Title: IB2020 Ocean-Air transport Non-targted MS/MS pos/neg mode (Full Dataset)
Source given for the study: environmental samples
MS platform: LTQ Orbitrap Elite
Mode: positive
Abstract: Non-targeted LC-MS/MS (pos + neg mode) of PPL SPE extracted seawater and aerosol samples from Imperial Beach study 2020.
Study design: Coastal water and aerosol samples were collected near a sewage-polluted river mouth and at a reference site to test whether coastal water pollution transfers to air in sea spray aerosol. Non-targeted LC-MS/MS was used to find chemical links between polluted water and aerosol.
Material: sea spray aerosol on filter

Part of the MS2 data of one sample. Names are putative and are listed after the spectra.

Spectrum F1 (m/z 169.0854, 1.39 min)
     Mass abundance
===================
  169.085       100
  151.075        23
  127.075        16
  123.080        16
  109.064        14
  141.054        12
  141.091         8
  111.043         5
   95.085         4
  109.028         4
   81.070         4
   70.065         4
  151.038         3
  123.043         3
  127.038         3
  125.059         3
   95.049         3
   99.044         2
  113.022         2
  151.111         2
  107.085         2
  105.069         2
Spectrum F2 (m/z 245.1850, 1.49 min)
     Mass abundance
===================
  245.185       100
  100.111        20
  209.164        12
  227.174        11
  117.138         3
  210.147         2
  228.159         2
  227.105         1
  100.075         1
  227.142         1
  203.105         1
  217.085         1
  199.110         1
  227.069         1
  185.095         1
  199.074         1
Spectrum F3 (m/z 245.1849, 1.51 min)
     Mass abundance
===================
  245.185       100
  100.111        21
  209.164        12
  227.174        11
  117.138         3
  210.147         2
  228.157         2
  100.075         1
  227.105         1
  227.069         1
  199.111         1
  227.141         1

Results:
F1 (169.0854): Formula only (level 4): C9H12O3, [M+H]+.
Fragment ions: 169.085 precursor; 151.075 C9H11O2+ loss of H2O; 141.091 C8H13O2+ loss of CO; 141.054 C7H9O3+ loss of C2H4; 127.075 C7H11O2+ loss of C2H2O; 127.038 C6H7O3+ loss of C3H6; 125.059 C7H9O2+ loss of C2H4O; 123.080 C8H11O+ loss of CH2O2; 123.043 C7H7O2+ loss of C2H6O; 113.022 C5H5O3+ loss of C4H8; 111.043 C6H7O2+ loss of C3H6O; 109.064 C7H9O+ loss of C2H4O2; 109.028 C6H5O2+ loss of C3H8O; 107.085 C8H11+ loss of CH2O3; 105.069 C8H9+ loss of CH2O2 + H2O; 99.044 C5H7O2+ loss of C4H6O; 95.085 C7H11+ loss of C2H2O3; 95.049 C6H7O+ loss of C3H6O2; 81.070 C6H9+ loss of C3H4O3
F2 (245.1850): Likely formula C12H24N2O3 ([M+H]+, ion C12H25N2O3+).
Fragment ions: 245.185 precursor; 228.159 C12H22NO3+ loss of NH3; 227.174 C12H23N2O2+ loss of H2O; 210.147 C12H20NO2+ loss of H2O + NH3; 209.164 C12H21N2O+ loss of 2 H2O; 117.138 C6H17N2+; 100.111 C6H14N+; 100.075 C5H10NO+
Possible structures for C12H24N2O3 [M+H]+ (probability): 6-(6-aminohexylamino)-6-oxohexanoic acid, NCCCCCCNC(=O)CCCCC(=O)O (in silico): 19%; other: 81%
F3 (245.1849): Likely formula C12H24N2O3 ([M+H]+, ion C12H25N2O3+).
Fragment ions: 245.185 precursor; 227.174 C12H23N2O2+ loss of H2O; 209.164 C12H21N2O+ loss of 2 H2O; 117.138 C6H17N2+; 100.111 C6H14N+; 100.075 C5H10NO+
Possible structures for C12H24N2O3 [M+H]+ (probability): 6-(6-aminohexylamino)-6-oxohexanoic acid, NCCCCCCNC(=O)CCCCC(=O)O (in silico): 19%; other: 81%
